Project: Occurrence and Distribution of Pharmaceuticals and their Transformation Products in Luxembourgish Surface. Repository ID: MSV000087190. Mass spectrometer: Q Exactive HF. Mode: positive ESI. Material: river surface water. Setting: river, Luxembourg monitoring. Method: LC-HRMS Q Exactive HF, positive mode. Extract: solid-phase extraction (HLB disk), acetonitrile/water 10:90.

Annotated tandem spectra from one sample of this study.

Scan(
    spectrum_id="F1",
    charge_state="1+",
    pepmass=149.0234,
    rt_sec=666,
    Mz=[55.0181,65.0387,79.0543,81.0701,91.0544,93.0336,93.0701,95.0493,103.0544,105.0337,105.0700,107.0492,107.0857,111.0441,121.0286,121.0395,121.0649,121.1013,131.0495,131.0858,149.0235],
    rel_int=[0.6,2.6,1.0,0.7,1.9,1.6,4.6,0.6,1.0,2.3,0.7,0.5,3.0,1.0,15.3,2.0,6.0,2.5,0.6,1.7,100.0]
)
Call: Ion formula C8H5O3+; adduct and structure open.
Peak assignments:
65.0387 = C5H5+ (C3O3 lost)
93.0336 = C6H5O+ (C2O2 lost)
105.0337 = C7H5O+ (CO2 lost)
121.0286 = C7H5O2+ (CO lost)
149.0235 = precursor

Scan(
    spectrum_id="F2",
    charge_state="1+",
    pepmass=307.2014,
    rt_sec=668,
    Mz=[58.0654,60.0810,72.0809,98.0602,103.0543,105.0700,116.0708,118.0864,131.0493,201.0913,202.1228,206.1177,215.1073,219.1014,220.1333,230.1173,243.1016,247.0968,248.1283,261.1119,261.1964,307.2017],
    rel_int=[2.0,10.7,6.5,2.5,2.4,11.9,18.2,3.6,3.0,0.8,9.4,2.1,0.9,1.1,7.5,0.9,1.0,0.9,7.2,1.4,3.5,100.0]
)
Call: Ion formula C17H27N2O3+; adduct and structure open.
Peak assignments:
58.0654 = C3H8N+
60.0810 = C3H10N+
72.0809 = C4H10N+
98.0602 = C5H8NO+
103.0543 = C8H7+
105.0700 = C8H9+
116.0708 = C5H10NO2+
118.0864 = C5H12NO2+
131.0493 = C9H7O+
202.1228 = C13H16NO+
206.1177 = C12H16NO2+
215.1073 = C14H15O2+ (C3H12N2O lost)
219.1014 = C13H15O3+ (C4H12N2 lost)
220.1333 = C13H18NO2+ (C4H9NO lost)
230.1173 = C14H16NO2+ (C3H11NO lost)
248.1283 = C14H18NO3+ (C3H9N lost)
261.1964 = C16H25N2O+ (CH2O2 lost)
307.2017 = precursor
Chance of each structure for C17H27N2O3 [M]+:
CC(C)C(NC(=O)C(Cc1ccccc1)[N+](C)(C)C)C(=O)O (in silico) (0.19)
something else (0.81)

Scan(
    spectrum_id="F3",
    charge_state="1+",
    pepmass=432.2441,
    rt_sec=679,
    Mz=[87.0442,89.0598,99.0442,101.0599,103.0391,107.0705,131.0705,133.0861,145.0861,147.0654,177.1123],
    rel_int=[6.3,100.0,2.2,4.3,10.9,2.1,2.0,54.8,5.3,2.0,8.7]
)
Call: Ion C17H38NO11+, likely [M+NH4]+ of C17H34O11; structure open.
Peak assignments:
87.0442 = C4H7O2+
89.0598 = C4H9O2+
101.0599 = C5H9O2+
103.0391 = C4H7O3+
133.0861 = C6H13O3+
145.0861 = C7H13O3+
177.1123 = C8H17O4+

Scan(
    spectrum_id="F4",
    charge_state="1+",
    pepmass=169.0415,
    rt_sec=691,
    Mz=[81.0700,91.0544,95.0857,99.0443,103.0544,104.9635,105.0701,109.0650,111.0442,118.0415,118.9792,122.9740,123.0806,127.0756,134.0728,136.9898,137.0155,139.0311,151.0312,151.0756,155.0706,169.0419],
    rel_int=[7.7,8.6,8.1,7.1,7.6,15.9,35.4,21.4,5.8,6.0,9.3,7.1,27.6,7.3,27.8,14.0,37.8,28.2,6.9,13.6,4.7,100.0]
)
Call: Ion formula C9H10ClO+; adduct and structure open.
Peak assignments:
81.0700 = C6H9+ (C3HClO lost)
91.0544 = C7H7+ (C2H3ClO lost)
103.0544 = C8H7+ (CH3ClO lost)
105.0701 = C8H9+ (CHClO lost)
109.0650 = C7H9O+ (C2HCl lost)
134.0728 = C9H10O+•
137.0155 = C8H6Cl+ (CH4O lost)
139.0311 = C8H8Cl+ (CH2O lost)
151.0312 = C9H8Cl+ (H2O lost)
169.0419 = precursor
Chance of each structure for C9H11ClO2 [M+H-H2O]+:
1-(4-chlorophenyl)-2-methoxyethanol, COCC(O)c1ccc(Cl)cc1 (0.10)
something else (0.90)

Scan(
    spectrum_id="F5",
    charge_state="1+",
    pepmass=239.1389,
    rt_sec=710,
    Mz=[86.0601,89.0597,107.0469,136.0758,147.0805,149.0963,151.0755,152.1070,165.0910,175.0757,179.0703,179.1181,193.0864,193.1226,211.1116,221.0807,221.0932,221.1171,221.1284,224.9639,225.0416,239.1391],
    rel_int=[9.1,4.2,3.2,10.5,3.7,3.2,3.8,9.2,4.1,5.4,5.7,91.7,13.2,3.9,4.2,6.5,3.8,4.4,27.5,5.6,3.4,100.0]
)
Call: Best ion formula, uncertain: C12H19N2O3+.
Peak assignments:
86.0601 = C4H8NO+
136.0758 = C8H10NO+
147.0805 = C10H11O+ (C2H8N2O2 lost)
151.0755 = C9H11O2+ (C3H8N2O lost)
152.1070 = C9H14NO+ (C3H5NO2 lost)
165.0910 = C10H13O2+ (C2H6N2O lost)
175.0757 = C11H11O2+ (CH8N2O lost)
179.0703 = C10H11O3+ (C2H8N2 lost)
179.1181 = C10H15N2O+ (C2H4O2 lost)
193.0864 = C11H13O3+ (CH6N2 lost)
221.1284 = C12H17N2O2+ (H2O lost)
239.1391 = precursor
